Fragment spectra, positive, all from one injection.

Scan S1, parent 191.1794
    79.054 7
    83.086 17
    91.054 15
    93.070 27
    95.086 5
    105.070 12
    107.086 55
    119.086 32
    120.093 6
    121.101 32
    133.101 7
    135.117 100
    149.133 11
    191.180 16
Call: Main product ions: 135.117 C10H15+, 121.101 C9H13+, 119.086 C9H11+, 107.086 C8H11+, 93.070 C7H9+, 83.086 C6H11+. Ion formula C14H23+; adduct and structure open. May be an in-source fragment. RT = 9.8 min

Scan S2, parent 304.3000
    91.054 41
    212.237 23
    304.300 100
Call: Ion formula C21H38N+; adduct and structure open. Likely class: Benzene and substituted derivatives. RT = 9.8 min

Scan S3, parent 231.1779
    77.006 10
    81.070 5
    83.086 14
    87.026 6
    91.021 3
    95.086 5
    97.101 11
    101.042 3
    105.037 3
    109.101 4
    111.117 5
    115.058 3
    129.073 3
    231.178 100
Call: Likely formula C13H26OS ([M+H]+, ion C13H27OS+). RT = 10.0 min

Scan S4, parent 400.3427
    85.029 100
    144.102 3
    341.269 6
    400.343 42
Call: Assigned ions: 341.269 C20H37O4+, 85.029 C4H5O2+. Ion formula C23H46NO4+; adduct and structure open. Likely class: Fatty Acyls. RT = 10.1 min

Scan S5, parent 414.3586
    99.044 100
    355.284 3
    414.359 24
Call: Ion formula C24H48NO4+; adduct and structure open. RT = 10.3 min

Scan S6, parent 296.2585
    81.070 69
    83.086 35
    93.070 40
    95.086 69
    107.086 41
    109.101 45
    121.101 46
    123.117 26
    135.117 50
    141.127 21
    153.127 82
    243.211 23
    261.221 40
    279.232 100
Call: Ion formula C18H34NO2+; adduct and structure open. RT = 10.4 min

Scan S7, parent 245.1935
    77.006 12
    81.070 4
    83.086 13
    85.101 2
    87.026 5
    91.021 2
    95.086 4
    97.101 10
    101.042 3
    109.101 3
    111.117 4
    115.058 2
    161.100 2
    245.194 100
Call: Fragment formulas: 97.101 C7H13+, 95.086 C7H11+, 87.026 C4H7S+, 83.086 C6H11+, 81.070 C6H9+, 77.006 C2H5OS+. Likely formula C14H28OS ([M+H]+, ion C14H29OS+). RT = 10.4 min

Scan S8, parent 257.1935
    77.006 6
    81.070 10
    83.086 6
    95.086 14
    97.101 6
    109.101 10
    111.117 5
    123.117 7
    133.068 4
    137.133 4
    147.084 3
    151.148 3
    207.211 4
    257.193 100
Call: Peaks explained: 95.086 C7H11+, 81.070 C6H9+. Likely formula C15H28OS ([M+H]+, ion C15H29OS+). RT = 10.4 min

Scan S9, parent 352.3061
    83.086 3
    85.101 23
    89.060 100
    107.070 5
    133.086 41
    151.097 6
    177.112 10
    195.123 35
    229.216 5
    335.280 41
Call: Fragment formulas: 335.280 C18H39O5+, 195.123 C8H19O5+. Likely formula C18H38O5 ([M+NH4]+, ion C18H42NO5+). Likely class: Organooxygen compounds. RT = 10.4 min.
Chance of each structure for C18H38O5 [M+NH4]+: 2-[2-[2-(2-decoxyethoxy)ethoxy]ethoxy]ethanol, CCCCCCCCCCOCCOCCOCCOCCO: 37%; 2-[2-[2-[2-(8-methylnonoxy)ethoxy]ethoxy]ethoxy]ethanol, CC(C)CCCCCCCOCCOCCOCCOCCO: 5%; not listed: 58%

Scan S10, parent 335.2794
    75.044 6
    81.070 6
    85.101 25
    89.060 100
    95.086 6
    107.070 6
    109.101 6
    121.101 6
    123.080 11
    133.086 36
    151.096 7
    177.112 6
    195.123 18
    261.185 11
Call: Assigned ions: 195.123 C8H19O5+, 123.080 C8H11O+, 85.101 C6H13+. Likely formula C18H38O5 ([M+H]+, ion C18H39O5+). Likely class: Organooxygen compounds. RT = 10.5 min.
Chance of each structure for C18H38O5 [M+H]+: 2-[2-[2-(2-decoxyethoxy)ethoxy]ethoxy]ethanol, CCCCCCCCCCOCCOCCOCCOCCO: 30%; 2-[2-[2-[2-(3-methylnonoxy)ethoxy]ethoxy]ethoxy]ethanol, CCCCCCC(C)CCOCCOCCOCCOCCO: 7%; 2-[2-[2-[2-(8-methylnonoxy)ethoxy]ethoxy]ethoxy]ethanol, CC(C)CCCCCCCOCCOCCOCCOCCO: 6%; 2-[2-[2-[2-(7-methylnonoxy)ethoxy]ethoxy]ethoxy]ethanol, CCC(C)CCCCCCOCCOCCOCCOCCO: 3%; not listed: 54%

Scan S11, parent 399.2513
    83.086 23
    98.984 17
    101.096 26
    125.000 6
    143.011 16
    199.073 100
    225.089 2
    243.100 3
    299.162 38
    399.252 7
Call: Fragments: 299.162 C12H28O6P+, 199.073 C6H16O5P+, 101.096 C6H13O+. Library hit: Tri(butoxyethyl)phosphate; C18H39O7P; [M+H]+; C(C)CCOCCOP(=O)(OCCOCCCC)OCCOCCCC. Compound class: Organic acids and derivatives / Organic phosphoric acids and derivatives. RT = 10.5 min

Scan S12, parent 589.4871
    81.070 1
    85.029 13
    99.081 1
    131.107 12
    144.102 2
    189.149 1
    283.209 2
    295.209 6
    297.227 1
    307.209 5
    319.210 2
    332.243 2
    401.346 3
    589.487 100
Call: Best formula C34H68O5S as [M+H]+; not identified further. RT = 10.6 min

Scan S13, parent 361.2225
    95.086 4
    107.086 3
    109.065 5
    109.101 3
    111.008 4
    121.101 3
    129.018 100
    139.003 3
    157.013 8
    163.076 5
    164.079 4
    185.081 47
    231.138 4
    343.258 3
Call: Fragment formulas: 185.081 C9H13O4+, 157.013 C6H5O5+, 129.018 C5H5O4+. [M+H]+ of C18H32O7: Tributyl citrate, CCCCOC(=O)CC(O)(CC(=O)OCCCC)C(=O)OCCCC, or an isomer much like it. Likely class: Carboxylic acids and derivatives. RT = 10.6 min.
Chance of each structure for C18H32O7 [M+H]+: Tributyl citrate, CCCCOC(=O)CC(O)(CC(=O)OCCCC)C(=O)OCCCC: 29%; tris(2-methylpropyl) 2-hydroxypropane-1,2,3-tricarboxylate, CC(C)COC(=O)CC(O)(CC(=O)OCC(C)C)C(=O)OCC(C)C: 4%; not listed: 67%

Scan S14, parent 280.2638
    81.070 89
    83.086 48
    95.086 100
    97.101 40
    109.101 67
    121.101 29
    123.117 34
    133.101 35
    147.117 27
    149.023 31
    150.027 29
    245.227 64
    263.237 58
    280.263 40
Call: Ion formula C18H34NO+; adduct and structure open. RT = 10.7 min

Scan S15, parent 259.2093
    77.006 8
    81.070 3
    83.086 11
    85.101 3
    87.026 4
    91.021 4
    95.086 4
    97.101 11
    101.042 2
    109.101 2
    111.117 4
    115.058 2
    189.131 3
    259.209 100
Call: Ion formula C15H31OS+; adduct and structure open. RT = 10.7 min

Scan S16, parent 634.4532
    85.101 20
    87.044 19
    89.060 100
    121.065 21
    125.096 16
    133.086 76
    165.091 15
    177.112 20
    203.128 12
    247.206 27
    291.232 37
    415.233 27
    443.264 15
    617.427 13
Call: Fragments: 133.086 C6H13O3+, 89.060 C4H9O2+. Formula C33H60O10, ion [M+NH4]+. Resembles Nonoxynol-9 (CCCCCCCCCc1ccc(OCCOCCOCCOCCOCCOCCOCCOCCOCCO)cc1) but not peak for peak; possibly an isomer. Compound class: Benzenoids / Phenol ethers. RT = 10.7 min

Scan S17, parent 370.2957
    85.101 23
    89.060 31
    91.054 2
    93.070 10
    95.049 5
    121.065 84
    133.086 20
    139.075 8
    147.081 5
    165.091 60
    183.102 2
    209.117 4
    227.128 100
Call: Likely formula C21H36O4 ([M+NH4]+, ion C21H40NO4+). Likely class: Phenol ethers. RT = 10.8 min.
Chance of each structure for C21H36O4 [M+NH4]+: CCCCCCC(C)(C)c1ccc(OCCOCCOCCO)cc1: 29%; not listed: 71%

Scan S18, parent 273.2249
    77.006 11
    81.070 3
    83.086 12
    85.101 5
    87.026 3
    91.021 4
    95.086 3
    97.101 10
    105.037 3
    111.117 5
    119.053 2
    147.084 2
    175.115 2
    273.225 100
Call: Likely formula C16H32OS ([M+H]+, ion C16H33OS+). RT = 10.8 min

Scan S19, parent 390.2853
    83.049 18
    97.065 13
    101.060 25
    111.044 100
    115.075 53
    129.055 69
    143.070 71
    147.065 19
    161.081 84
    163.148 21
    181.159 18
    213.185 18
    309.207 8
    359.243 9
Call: Likely formula C20H36O6 ([M+NH4]+, ion C20H40NO6+). Likely class: Fatty Acyls. RT = 10.8 min

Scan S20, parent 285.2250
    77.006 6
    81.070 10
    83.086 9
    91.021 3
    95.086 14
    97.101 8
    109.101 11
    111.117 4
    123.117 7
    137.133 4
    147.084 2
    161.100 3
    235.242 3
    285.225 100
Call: Fragment formulas: 109.101 C8H13+, 95.086 C7H11+, 83.086 C6H11+, 81.070 C6H9+. Likely formula C17H32OS ([M+H]+, ion C17H33OS+). RT = 10.9 min

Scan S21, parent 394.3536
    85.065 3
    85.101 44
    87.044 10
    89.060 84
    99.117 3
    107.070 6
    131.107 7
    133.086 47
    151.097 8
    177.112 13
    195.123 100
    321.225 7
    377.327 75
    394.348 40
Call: Likely formula C21H44O5 ([M+NH4]+, ion C21H48NO5+). Likely class: Organooxygen compounds. RT = 10.9 min.
Chance of each structure for C21H44O5 [M+NH4]+: 2-[2-[2-(2-tridecoxyethoxy)ethoxy]ethoxy]ethanol, CCCCCCCCCCCCCOCCOCCOCCOCCO: 39%; 2-[2-[2-[2-(11-methyldodecoxy)ethoxy]ethoxy]ethoxy]ethanol, CC(C)CCCCCCCCCCOCCOCCOCCOCCO: 11%; CCCCCCCCCC(C)CCOCCOCCOCCOCCO (in silico): 3%; not listed: 47%

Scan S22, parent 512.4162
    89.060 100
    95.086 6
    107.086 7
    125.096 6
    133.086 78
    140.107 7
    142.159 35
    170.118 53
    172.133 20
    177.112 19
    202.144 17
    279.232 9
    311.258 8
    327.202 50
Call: Peaks explained: 327.202 C14H31O8+, 177.112 C8H17O4+, 172.133 C9H18NO2+, 170.118 C9H16NO2+, 133.086 C6H13O3+, 89.060 C4H9O2+. Ion formula C26H58NO8+; adduct and structure open. Likely class: Organooxygen compounds. RT = 10.9 min

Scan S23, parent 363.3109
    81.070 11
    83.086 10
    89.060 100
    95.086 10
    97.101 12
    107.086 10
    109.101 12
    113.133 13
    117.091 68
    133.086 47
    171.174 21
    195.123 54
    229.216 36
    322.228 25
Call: Fragments: 229.216 C14H29O2+, 195.123 C8H19O5+, 117.091 C6H13O2+. Likely formula C20H42O5 ([M+H]+, ion C20H43O5+). Likely class: Organooxygen compounds. RT = 10.9 min

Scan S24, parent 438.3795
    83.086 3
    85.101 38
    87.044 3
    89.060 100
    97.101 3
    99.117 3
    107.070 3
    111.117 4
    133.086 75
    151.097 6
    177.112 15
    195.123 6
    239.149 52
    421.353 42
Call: Likely formula C23H48O6 ([M+NH4]+, ion C23H52NO6+). Likely class: Organooxygen compounds. RT = 10.9 min.
Chance of each structure for C23H48O6 [M+NH4]+: 2-[2-[2-[2-(2-tridecoxyethoxy)ethoxy]ethoxy]ethoxy]ethanol, CCCCCCCCCCCCCOCCOCCOCCOCCOCCO: 30%; not listed: 70%

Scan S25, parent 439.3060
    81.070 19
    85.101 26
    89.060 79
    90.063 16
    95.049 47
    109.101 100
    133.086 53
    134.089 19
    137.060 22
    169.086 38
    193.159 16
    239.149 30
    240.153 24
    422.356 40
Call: Likely formula C25H42O6 ([M+H]+, ion C25H43O6+). RT = 10.9 min

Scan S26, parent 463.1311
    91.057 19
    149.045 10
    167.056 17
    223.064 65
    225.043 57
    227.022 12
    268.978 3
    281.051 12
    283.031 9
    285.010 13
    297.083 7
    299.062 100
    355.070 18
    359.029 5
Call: Level 2: C23H25F3N2O5S | [M+H-2H2O]+ | CC1CN(c2ccc(OC(F)(F)F)cc2)CC(C)N1S(=O)(=O)c1cccc2c1CC(C(=O)O)C2. RT = 11.0 min

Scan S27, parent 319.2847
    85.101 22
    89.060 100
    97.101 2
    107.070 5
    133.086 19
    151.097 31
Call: Level 3: C18H38O4 | [M+H]+ | Triethylene Glycol Monododecyl Ether or isomer | C(CCCCC)CCCCCCOCCOCCOCCO Branching and double-bond position are not determined by this spectrum. RT = 11.0 min

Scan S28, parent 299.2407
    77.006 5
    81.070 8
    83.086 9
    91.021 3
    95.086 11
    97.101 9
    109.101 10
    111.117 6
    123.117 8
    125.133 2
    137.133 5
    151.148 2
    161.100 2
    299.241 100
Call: Likely formula C18H34OS ([M+H]+, ion C18H35OS+). RT = 11.0 min

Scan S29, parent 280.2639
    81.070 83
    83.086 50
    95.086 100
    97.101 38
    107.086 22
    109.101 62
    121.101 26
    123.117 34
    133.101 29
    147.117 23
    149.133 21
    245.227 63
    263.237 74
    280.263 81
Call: Assigned ions: 95.086 C7H11+, 81.070 C6H9+. Ion formula C18H34NO+; adduct and structure open. Likely class: Fatty Acyls. RT = 11.0 min

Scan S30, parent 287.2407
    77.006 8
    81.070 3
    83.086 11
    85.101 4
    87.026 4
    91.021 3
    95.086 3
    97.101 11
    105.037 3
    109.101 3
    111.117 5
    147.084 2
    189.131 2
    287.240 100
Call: Peaks explained: 111.117 C8H15+, 97.101 C7H13+, 83.086 C6H11+, 77.006 C2H5OS+. Likely formula C17H34OS ([M+H]+, ion C17H35OS+). RT = 11.1 min

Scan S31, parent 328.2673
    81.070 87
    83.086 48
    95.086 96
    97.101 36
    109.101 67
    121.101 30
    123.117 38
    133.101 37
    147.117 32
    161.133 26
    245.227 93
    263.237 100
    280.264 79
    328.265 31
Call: Ion formula C19H38NOS+; adduct and structure open. This ion alone may not settle the call. RT = 11.1 min

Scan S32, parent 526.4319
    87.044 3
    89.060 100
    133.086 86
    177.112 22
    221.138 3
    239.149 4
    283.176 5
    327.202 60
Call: Likely formula C27H56O8 ([M+NH4]+, ion C27H60NO8+). Likely class: Organooxygen compounds. RT = 11.1 min.
Chance of each structure for C27H56O8 [M+NH4]+: CCCCCCCCCCCCCOCCOCCOCCOCCOCCOCCOCCO: 19%; CCCCCCCCCCCC(C)OCCOCCOCCOCCOCCOCCOCCO (in silico): 10%; not listed: 71%

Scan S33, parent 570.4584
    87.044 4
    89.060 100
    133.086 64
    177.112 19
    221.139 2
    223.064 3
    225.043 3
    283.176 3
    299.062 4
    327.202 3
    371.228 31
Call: Likely formula C29H60O9 ([M+NH4]+, ion C29H64NO9+). Likely class: Organooxygen compounds. RT = 11.1 min.
Chance of each structure for C29H60O9 [M+NH4]+: CCCCCCCCCCCC(C)OCCOCCOCCOCCOCCOCCOCCOCCO: 26%; CCCCCCCCCCCCCOCCOCCOCCOCCOCCOCCOCCOCCO: 14%; CCCCCCCCCCC(CC)OCCOCCOCCOCCOCCOCCOCCOCCO (in silico): 4%; CCCCCCC(CCCCCC)OCCOCCOCCOCCOCCOCCOCCOCCO (in silico): 3%; not listed: 53%

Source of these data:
Source given for the study: environmental samples
Mass spectrometer: Q Exactive
Study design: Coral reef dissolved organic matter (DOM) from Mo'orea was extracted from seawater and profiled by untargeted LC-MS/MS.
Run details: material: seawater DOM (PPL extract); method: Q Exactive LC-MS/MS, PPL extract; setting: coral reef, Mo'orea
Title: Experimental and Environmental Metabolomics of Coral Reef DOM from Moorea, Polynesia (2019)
Tags: Dissolved organic matter, DOM, Marine metabolomics, Coral reef
Repository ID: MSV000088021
